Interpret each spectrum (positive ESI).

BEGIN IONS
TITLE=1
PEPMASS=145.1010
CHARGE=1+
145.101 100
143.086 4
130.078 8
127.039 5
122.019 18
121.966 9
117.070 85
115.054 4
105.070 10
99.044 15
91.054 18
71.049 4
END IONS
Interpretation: Ion formula C11H13+; adduct and structure open. RT 650 s.
Annotated peaks: m/z 145.101 C11H13+ precursor; m/z 117.070 C9H9+ (loss of C2H4); m/z 115.054 C9H7+ (loss of C2H6); m/z 105.070 C8H9+ (loss of C3H4); m/z 91.054 C7H7+ (loss of C4H6)

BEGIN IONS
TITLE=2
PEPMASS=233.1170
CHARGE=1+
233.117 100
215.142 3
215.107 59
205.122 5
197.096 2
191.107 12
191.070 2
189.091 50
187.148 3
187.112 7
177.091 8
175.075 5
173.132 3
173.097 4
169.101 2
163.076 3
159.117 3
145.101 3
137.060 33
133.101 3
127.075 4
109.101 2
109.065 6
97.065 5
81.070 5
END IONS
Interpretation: Ion formula C14H17O3+; adduct and structure open. RT 658 s.
Annotated peaks: m/z 233.117 C14H17O3+ precursor; m/z 215.107 C14H15O2+ (loss of H2O); m/z 205.122 C13H17O2+ (loss of CO); m/z 191.107 C12H15O2+ (loss of C2H2O); m/z 189.091 C12H13O2+ (loss of C2H4O); m/z 187.112 C13H15O+ (loss of CH2O2); m/z 177.091 C11H13O2+ (loss of C3H4O); m/z 175.075 C11H11O2+ (loss of C3H6O); m/z 173.097 C12H13O+ (loss of C2H4O2); m/z 163.076 C10H11O2+ (loss of C4H6O); m/z 159.117 C12H15+ (loss of C2H2O3); m/z 145.101 C11H13+ (loss of C3H4O3); m/z 137.060 C8H9O2+ (loss of C6H8O); m/z 133.101 C10H13+; m/z 127.075 C7H11O2+; m/z 109.101 C8H13+; m/z 109.065 C7H9O+; m/z 97.065 C6H9O+; m/z 81.070 C6H9+

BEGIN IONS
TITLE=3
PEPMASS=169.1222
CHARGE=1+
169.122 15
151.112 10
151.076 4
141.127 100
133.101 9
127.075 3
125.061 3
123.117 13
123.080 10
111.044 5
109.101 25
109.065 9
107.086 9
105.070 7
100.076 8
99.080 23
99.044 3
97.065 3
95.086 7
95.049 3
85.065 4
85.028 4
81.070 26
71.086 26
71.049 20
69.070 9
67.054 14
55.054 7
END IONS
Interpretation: Ion formula C10H17O2+; adduct and structure open. RT 659 s.
Annotated peaks: m/z 169.122 C10H17O2+ precursor; m/z 151.112 C10H15O+ (loss of H2O); m/z 141.127 C9H17O+ (loss of CO); m/z 133.101 C10H13+ (loss of 2 H2O); m/z 123.117 C9H15+ (loss of CH2O2); m/z 123.080 C8H11O+ (loss of C2H6O); m/z 111.044 C6H7O2+ (loss of C4H10); m/z 109.101 C8H13+ (loss of C2H4O2); m/z 109.065 C7H9O+ (loss of C3H8O); m/z 107.086 C8H11+ (loss of C2H6O2); m/z 105.070 C8H9+ (loss of C2H8O2); m/z 99.080 C6H11O+ (loss of C4H6O); m/z 95.086 C7H11+ (loss of C3H6O2); m/z 81.070 C6H9+ (loss of C4H8O2); m/z 71.086 C5H11+ (loss of C5H6O2); m/z 71.049 C4H7O+ (loss of C6H10O); m/z 69.070 C5H9+; m/z 67.054 C5H7+; m/z 55.054 C4H7+

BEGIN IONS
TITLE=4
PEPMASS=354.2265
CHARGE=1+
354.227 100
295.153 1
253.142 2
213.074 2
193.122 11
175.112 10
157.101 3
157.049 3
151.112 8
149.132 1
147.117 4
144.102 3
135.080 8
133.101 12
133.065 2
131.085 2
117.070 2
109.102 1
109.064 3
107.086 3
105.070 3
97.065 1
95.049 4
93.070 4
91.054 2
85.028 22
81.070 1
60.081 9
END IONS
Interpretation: Level 3: CAR 12:3;O | C19H31NO5 | [M+H]+. RT 650 s.
Annotated peaks: m/z 354.227 C19H32NO5+ precursor; m/z 295.153 C16H23O5+ (loss of C3H9N); m/z 193.122 C12H17O2+; m/z 175.112 C12H15O+; m/z 157.101 C12H13+; m/z 157.049 C7H9O4+; m/z 151.112 C10H15O+; m/z 149.132 C11H17+; m/z 147.117 C11H15+; m/z 144.102 C7H14NO2+; m/z 135.080 C9H11O+; m/z 133.101 C10H13+; m/z 133.065 C9H9O+; m/z 131.085 C10H11+; m/z 117.070 C9H9+; m/z 109.102 C8H13+; m/z 109.064 C7H9O+; m/z 107.086 C8H11+; m/z 105.070 C8H9+; m/z 97.065 C6H9O+; m/z 95.049 C6H7O+; m/z 93.070 C7H9+; m/z 91.054 C7H7+; m/z 85.028 C4H5O2+; m/z 81.070 C6H9+; m/z 60.081 C3H10N+

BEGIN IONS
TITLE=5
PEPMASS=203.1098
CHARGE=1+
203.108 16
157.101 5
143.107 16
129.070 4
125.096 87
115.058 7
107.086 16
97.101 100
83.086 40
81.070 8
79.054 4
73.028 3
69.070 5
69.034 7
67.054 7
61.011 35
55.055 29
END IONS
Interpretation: Ion formula C10H19O2S+; adduct and structure open. RT 647 s.
Annotated peaks: m/z 203.108 C10H19O2S+ precursor; m/z 143.107 C8H15O2+ (loss of C2H4S); m/z 125.096 C8H13O+ (loss of C2H6OS); m/z 115.058 C6H11S+ (loss of C4H8O2); m/z 107.086 C8H11+ (loss of C2H8O2S); m/z 97.101 C7H13+; m/z 83.086 C6H11+; m/z 81.070 C6H9+; m/z 69.070 C5H9+; m/z 69.034 C4H5O+; m/z 67.054 C5H7+; m/z 61.011 C2H5S+; m/z 55.055 C4H7+

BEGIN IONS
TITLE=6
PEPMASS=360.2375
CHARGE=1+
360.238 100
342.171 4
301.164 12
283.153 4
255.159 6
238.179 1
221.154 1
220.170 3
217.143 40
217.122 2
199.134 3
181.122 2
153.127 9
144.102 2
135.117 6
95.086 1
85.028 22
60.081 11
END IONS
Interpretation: Lipid: CAR 11:1;O2 (C18H33NO6, [M+H]+). The places of the oxygens and of any double bond are not determined. RT 656 s.
Annotated peaks: m/z 360.238 C18H34NO6+ precursor; m/z 301.164 C15H25O6+ (loss of C3H9N); m/z 283.153 C15H23O5+ (loss of C3H11NO); m/z 255.159 C14H23O4+; m/z 217.143 C11H21O4+; m/z 181.122 C11H17O2+; m/z 153.127 C10H17O+; m/z 144.102 C7H14NO2+; m/z 135.117 C10H15+; m/z 85.028 C4H5O2+; m/z 60.081 C3H10N+

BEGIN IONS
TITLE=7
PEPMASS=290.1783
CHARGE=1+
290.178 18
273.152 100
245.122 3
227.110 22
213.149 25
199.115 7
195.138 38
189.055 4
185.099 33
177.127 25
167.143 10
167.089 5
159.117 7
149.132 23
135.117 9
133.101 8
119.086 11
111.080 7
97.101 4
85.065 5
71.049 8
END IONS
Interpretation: Tentative composition C14H28NO3S+. RT 647 s.
Annotated peaks: m/z 290.178 C14H28NO3S+ precursor; m/z 273.152 C14H25O3S+ (loss of NH3); m/z 227.110 C12H19O2S+ (loss of C2H9NO); m/z 213.149 C12H21O3+ (loss of C2H7NS); m/z 199.115 C11H19OS+ (loss of C3H9NO2); m/z 195.138 C12H19O2+ (loss of C2H9NOS); m/z 185.099 C10H17OS+; m/z 177.127 C12H17O+; m/z 167.143 C11H19O+; m/z 159.117 C12H15+; m/z 149.132 C11H17+; m/z 135.117 C10H15+; m/z 133.101 C10H13+; m/z 119.086 C9H11+; m/z 111.080 C7H11O+; m/z 85.065 C5H9O+; m/z 71.049 C4H7O+

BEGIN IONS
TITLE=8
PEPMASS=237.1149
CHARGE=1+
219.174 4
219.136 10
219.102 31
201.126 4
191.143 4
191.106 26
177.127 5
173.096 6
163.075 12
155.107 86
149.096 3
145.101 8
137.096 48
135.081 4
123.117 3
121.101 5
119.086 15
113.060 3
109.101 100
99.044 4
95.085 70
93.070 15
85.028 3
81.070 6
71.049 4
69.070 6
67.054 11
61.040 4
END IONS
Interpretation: Likely formula C10H20O4S ([M+H]+, ion C10H21O4S+). RT 650 s.
Annotated peaks: m/z 155.107 C9H15O2+ (loss of CH6O2S); m/z 137.096 C9H13O+; m/z 121.101 C9H13+; m/z 119.086 C9H11+; m/z 109.101 C8H13+; m/z 99.044 C5H7O2+; m/z 95.085 C7H11+; m/z 93.070 C7H9+; m/z 81.070 C6H9+; m/z 69.070 C5H9+; m/z 67.054 C5H7+
Ranked candidates for C10H20O4S [M+H]+: C[S+]([O-])CCCCCCC(O)CC(=O)O (in silico): 7%; C[S+]([O-])CCCCCC(O)CCC(=O)O (in silico): 4%; something else: 89%

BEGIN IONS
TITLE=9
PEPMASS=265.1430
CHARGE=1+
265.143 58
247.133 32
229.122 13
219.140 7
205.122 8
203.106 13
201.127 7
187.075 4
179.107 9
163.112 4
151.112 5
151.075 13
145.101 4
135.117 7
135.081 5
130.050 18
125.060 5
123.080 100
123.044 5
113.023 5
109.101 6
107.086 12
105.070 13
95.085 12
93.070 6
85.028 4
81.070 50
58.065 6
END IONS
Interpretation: Ion formula C15H21O4+; adduct and structure open. RT 657 s.
Annotated peaks: m/z 265.143 C15H21O4+ precursor; m/z 247.133 C15H19O3+ (loss of H2O); m/z 229.122 C15H17O2+ (loss of 2 H2O); m/z 205.122 C13H17O2+ (loss of C2H4O2); m/z 203.106 C13H15O2+ (loss of C2H6O2); m/z 201.127 C14H17O+ (loss of CH2O2 + H2O); m/z 179.107 C11H15O2+ (loss of C4H6O2); m/z 151.112 C10H15O+; m/z 151.075 C9H11O2+; m/z 135.117 C10H15+; m/z 135.081 C9H11O+; m/z 125.060 C7H9O2+; m/z 123.080 C8H11O+; m/z 123.044 C7H7O2+; m/z 113.023 C5H5O3+; m/z 109.101 C8H13+; m/z 107.086 C8H11+; m/z 105.070 C8H9+; m/z 95.085 C7H11+; m/z 93.070 C7H9+; m/z 85.028 C4H5O2+; m/z 81.070 C6H9+

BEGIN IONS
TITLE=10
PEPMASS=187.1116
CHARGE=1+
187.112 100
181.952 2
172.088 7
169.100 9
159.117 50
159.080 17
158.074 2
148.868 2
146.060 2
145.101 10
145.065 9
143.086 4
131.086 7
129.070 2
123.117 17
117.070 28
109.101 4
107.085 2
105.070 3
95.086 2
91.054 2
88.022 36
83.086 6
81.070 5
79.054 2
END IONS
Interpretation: Ion formula C13H15O+; adduct and structure open. RT 644 s.
Annotated peaks: m/z 187.112 C13H15O+ precursor; m/z 172.088 C12H12O+•; m/z 169.100 C13H13+ (loss of H2O); m/z 159.117 C12H15+ (loss of CO); m/z 159.080 C11H11O+ (loss of C2H4); m/z 145.101 C11H13+ (loss of C2H2O); m/z 145.065 C10H9O+ (loss of C3H6); m/z 143.086 C11H11+ (loss of C2H4O); m/z 131.086 C10H11+ (loss of C3H4O); m/z 117.070 C9H9+ (loss of C4H6O); m/z 105.070 C8H9+ (loss of C5H6O); m/z 95.086 C7H11+ (loss of C6H4O); m/z 83.086 C6H11+; m/z 81.070 C6H9+

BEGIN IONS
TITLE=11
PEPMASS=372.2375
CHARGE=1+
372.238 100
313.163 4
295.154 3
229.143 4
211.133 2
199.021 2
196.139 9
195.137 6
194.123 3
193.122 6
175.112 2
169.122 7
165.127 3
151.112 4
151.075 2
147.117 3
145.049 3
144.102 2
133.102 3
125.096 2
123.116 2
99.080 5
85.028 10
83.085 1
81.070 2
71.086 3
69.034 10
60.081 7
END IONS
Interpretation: Fragments are those of a acylcarnitine. Mass fits CAR 12:2;O2, C19H33NO6, as [M+H]+. RT 656 s.
Annotated peaks: m/z 372.238 C19H34NO6+ precursor; m/z 295.154 C16H23O5+ (loss of C3H11NO); m/z 229.143 C12H21O4+; m/z 211.133 C12H19O3+; m/z 193.122 C12H17O2+; m/z 175.112 C12H15O+; m/z 169.122 C10H17O2+; m/z 165.127 C11H17O+; m/z 151.112 C10H15O+; m/z 151.075 C9H11O2+; m/z 147.117 C11H15+; m/z 145.049 C6H9O4+; m/z 144.102 C7H14NO2+; m/z 133.102 C10H13+; m/z 125.096 C8H13O+; m/z 123.116 C9H15+; m/z 99.080 C6H11O+; m/z 85.028 C4H5O2+; m/z 83.085 C6H11+; m/z 81.070 C6H9+; m/z 71.086 C5H11+; m/z 69.034 C4H5O+; m/z 60.081 C3H10N+

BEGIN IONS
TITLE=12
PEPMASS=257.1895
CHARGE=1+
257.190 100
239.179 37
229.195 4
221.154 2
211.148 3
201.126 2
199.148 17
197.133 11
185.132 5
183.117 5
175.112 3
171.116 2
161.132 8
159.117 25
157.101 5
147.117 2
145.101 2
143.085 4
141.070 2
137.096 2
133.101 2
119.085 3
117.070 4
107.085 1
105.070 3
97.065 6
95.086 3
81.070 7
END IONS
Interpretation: Level 3: related to the [M+H-H2O]+ ion of Dehydroepiandrosterone, CC12CCC3C(CC=C4CC(O)CCC43C)C1CCC2=O, with -CH2 (-14.0157 Da). That gives C18H25O+. The link is tentative. RT 650 s.
Annotated peaks: m/z 257.190 C18H25O+ precursor; m/z 239.179 C18H23+ (loss of H2O); m/z 229.195 C17H25+ (loss of CO); m/z 211.148 C16H19+ (loss of C2H6O); m/z 201.126 C14H17O+ (loss of C4H8); m/z 199.148 C15H19+ (loss of C3H6O); m/z 197.133 C15H17+ (loss of C3H8O); m/z 185.132 C14H17+ (loss of C4H8O); m/z 183.117 C14H15+ (loss of C4H10O); m/z 175.112 C12H15O+ (loss of C6H10); m/z 171.116 C13H15+ (loss of C5H10O); m/z 161.132 C12H17+ (loss of C6H8O); m/z 159.117 C12H15+ (loss of C6H10O); m/z 157.101 C12H13+; m/z 147.117 C11H15+; m/z 145.101 C11H13+; m/z 143.085 C11H11+; m/z 141.070 C11H9+; m/z 137.096 C9H13O+; m/z 133.101 C10H13+; m/z 119.085 C9H11+; m/z 117.070 C9H9+; m/z 107.085 C8H11+; m/z 105.070 C8H9+; m/z 97.065 C6H9O+; m/z 95.086 C7H11+; m/z 81.070 C6H9+

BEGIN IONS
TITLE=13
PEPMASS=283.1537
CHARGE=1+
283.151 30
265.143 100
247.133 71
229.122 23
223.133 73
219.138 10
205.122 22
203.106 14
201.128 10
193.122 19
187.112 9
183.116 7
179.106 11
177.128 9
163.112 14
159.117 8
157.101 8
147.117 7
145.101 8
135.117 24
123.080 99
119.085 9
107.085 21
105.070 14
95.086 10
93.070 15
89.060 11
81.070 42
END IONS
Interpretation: Ion formula C15H23O5+; adduct and structure open. RT 656 s.
Annotated peaks: m/z 283.151 C15H23O5+ precursor; m/z 265.143 C15H21O4+ (loss of H2O); m/z 247.133 C15H19O3+ (loss of 2 H2O); m/z 229.122 C15H17O2+ (loss of 3 H2O); m/z 223.133 C13H19O3+ (loss of C2H4O2); m/z 219.138 C14H19O2+ (loss of CH2O2 + H2O); m/z 205.122 C13H17O2+ (loss of C2H6O3); m/z 203.106 C13H15O2+ (loss of C2H8O3); m/z 201.128 C14H17O+ (loss of CH6O4); m/z 193.122 C12H17O2+ (loss of C3H6O3); m/z 187.112 C13H15O+ (loss of C2H8O4); m/z 183.116 C14H15+; m/z 179.106 C11H15O2+; m/z 177.128 C12H17O+; m/z 163.112 C11H15O+; m/z 159.117 C12H15+; m/z 157.101 C12H13+; m/z 147.117 C11H15+; m/z 145.101 C11H13+; m/z 135.117 C10H15+; m/z 123.080 C8H11O+; m/z 119.085 C9H11+; m/z 107.085 C8H11+; m/z 105.070 C8H9+; m/z 95.086 C7H11+; m/z 93.070 C7H9+; m/z 89.060 C4H9O2+; m/z 81.070 C6H9+

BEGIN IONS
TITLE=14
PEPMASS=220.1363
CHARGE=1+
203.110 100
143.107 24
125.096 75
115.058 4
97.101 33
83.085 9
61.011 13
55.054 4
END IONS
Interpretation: Ion formula C10H22NO2S+; adduct and structure open. Likely class: Lactones. RT 644 s.
Annotated peaks: m/z 203.110 C10H19O2S+ (loss of NH3); m/z 143.107 C8H15O2+ (loss of C2H7NS); m/z 125.096 C8H13O+ (loss of C2H9NOS); m/z 115.058 C6H11S+; m/z 97.101 C7H13+; m/z 83.085 C6H11+; m/z 61.011 C2H5S+; m/z 55.054 C4H7+

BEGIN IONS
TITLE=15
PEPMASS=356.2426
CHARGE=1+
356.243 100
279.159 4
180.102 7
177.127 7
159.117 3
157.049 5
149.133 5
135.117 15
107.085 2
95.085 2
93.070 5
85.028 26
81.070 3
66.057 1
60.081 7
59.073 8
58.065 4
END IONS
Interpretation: Fragments are those of a acylcarnitine. Mass fits CAR 12:2;O, C19H33NO5, as [M+H]+. RT 645 s.
Annotated peaks: m/z 356.243 C19H34NO5+ precursor; m/z 279.159 C16H23O4+ (loss of C3H11NO); m/z 180.102 C10H14NO2+; m/z 177.127 C12H17O+; m/z 159.117 C12H15+; m/z 157.049 C7H9O4+; m/z 149.133 C11H17+; m/z 135.117 C10H15+; m/z 107.085 C8H11+; m/z 95.085 C7H11+; m/z 93.070 C7H9+; m/z 85.028 C4H5O2+; m/z 81.070 C6H9+; m/z 60.081 C3H10N+; m/z 58.065 C3H8N+

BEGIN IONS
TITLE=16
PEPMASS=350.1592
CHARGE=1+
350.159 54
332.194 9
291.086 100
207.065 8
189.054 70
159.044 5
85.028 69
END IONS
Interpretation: Ion formula C18H24NO6+; adduct and structure open. RT 647 s.
Annotated peaks: m/z 350.159 C18H24NO6+ precursor; m/z 291.086 C15H15O6+ (loss of C3H9N); m/z 207.065 C11H11O4+; m/z 189.054 C11H9O3+; m/z 159.044 C10H7O2+; m/z 85.028 C4H5O2+

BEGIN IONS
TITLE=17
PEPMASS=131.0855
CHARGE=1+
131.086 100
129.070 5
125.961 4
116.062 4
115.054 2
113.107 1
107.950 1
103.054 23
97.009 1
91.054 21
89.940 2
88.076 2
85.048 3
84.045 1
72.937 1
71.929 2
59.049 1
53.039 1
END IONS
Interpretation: Ion formula C10H11+; adduct and structure open. RT 644 s.
Annotated peaks: m/z 131.086 C10H11+ precursor; m/z 116.062 C9H8+•; m/z 115.054 C9H7+ (loss of CH4); m/z 103.054 C8H7+ (loss of C2H4); m/z 91.054 C7H7+ (loss of C3H4); m/z 53.039 C4H5+ (loss of C6H6)

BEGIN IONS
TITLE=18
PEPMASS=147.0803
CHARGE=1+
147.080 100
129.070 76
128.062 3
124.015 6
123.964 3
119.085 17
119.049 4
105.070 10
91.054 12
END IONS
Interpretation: Ion formula C10H11O+; adduct and structure open. Likely class: Benzene and substituted derivatives. RT 646 s.
Annotated peaks: m/z 147.080 C10H11O+ precursor; m/z 129.070 C10H9+ (loss of H2O); m/z 119.085 C9H11+ (loss of CO); m/z 119.049 C8H7O+ (loss of C2H4); m/z 105.070 C8H9+ (loss of C2H2O); m/z 91.054 C7H7+ (loss of C3H4O)
Ranked candidates: 2-Methyl-3-phenyl-2-propenal, CC(C=O)=Cc1ccccc1 as [M+H]+: 30%; 5-(cyclopenten-1-yl)-4-hydroxycyclopent-2-en-1-one, O=C1C=CC(O)C1C1=CCCC1 as [M+H-H2O]+: 8%; 2-phenylbut-3-enal, C=CC(C=O)c1ccccc1 as [M+H]+: 5%; something else: 57%

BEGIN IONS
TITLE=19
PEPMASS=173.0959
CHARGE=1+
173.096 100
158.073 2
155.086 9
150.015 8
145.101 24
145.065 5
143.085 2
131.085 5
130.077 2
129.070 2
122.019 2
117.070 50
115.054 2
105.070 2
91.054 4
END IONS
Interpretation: Ion formula C12H13O+; adduct and structure open. Possibly formed in the source. RT 652 s.
Annotated peaks: m/z 173.096 C12H13O+ precursor; m/z 155.086 C12H11+ (loss of H2O); m/z 145.101 C11H13+ (loss of CO); m/z 145.065 C10H9O+ (loss of C2H4); m/z 131.085 C10H11+ (loss of C2H2O); m/z 117.070 C9H9+ (loss of C3H4O); m/z 105.070 C8H9+ (loss of C4H4O); m/z 91.054 C7H7+ (loss of C5H6O)

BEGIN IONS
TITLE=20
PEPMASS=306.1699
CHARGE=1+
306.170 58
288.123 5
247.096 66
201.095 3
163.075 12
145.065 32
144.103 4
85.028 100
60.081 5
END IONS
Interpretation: Ion formula C17H24NO4+; adduct and structure open. RT 656 s.
Annotated peaks: m/z 306.170 C17H24NO4+ precursor; m/z 247.096 C14H15O4+ (loss of C3H9N); m/z 163.075 C10H11O2+; m/z 145.065 C10H9O+; m/z 85.028 C4H5O2+; m/z 60.081 C3H10N+

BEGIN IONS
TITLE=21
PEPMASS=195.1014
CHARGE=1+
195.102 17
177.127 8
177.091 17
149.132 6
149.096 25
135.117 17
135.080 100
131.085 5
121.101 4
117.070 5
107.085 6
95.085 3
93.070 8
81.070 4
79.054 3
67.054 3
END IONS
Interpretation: Ion formula C11H15O3+; adduct and structure open. RT 653 s.
Annotated peaks: m/z 195.102 C11H15O3+ precursor; m/z 177.091 C11H13O2+ (loss of H2O); m/z 149.096 C10H13O+ (loss of CH2O2); m/z 135.080 C9H11O+ (loss of C2H4O2); m/z 131.085 C10H11+ (loss of CH2O2 + H2O); m/z 117.070 C9H9+ (loss of C2H6O3); m/z 107.085 C8H11+ (loss of C3H4O3); m/z 93.070 C7H9+

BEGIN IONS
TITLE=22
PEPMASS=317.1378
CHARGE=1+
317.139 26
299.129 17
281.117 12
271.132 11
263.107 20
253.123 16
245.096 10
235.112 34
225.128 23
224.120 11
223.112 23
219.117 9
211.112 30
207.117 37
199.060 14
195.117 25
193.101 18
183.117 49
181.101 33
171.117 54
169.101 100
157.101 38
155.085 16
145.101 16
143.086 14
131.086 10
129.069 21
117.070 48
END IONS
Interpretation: Ion formula C18H21O5+; adduct and structure open. RT 644 s.
Annotated peaks: m/z 317.139 C18H21O5+ precursor; m/z 281.117 C18H17O3+ (loss of 2 H2O); m/z 271.132 C17H19O3+ (loss of CH2O2); m/z 263.107 C18H15O2+ (loss of 3 H2O); m/z 253.123 C17H17O2+ (loss of CH2O2 + H2O); m/z 245.096 C18H13O+ (loss of H8O4); m/z 235.112 C17H15O+ (loss of CH6O4); m/z 225.128 C16H17O+ (loss of C2H4O4); m/z 224.120 C16H16O+•; m/z 223.112 C16H15O+ (loss of C2H6O4); m/z 219.117 C17H15+ (loss of CH6O5); m/z 211.112 C15H15O+; m/z 207.117 C16H15+; m/z 199.060 C9H11O5+; m/z 195.117 C15H15+; m/z 193.101 C15H13+; m/z 183.117 C14H15+; m/z 181.101 C14H13+; m/z 171.117 C13H15+; m/z 169.101 C13H13+; m/z 157.101 C12H13+; m/z 155.085 C12H11+; m/z 145.101 C11H13+; m/z 143.086 C11H11+; m/z 131.086 C10H11+; m/z 129.069 C10H9+; m/z 117.070 C9H9+

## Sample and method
Sample origin: Homo sapiens
Sample: material: urine; method: LC-MS/MS positive, data-dependent MS2 setting IE1; treatment: nonsmokers
Study: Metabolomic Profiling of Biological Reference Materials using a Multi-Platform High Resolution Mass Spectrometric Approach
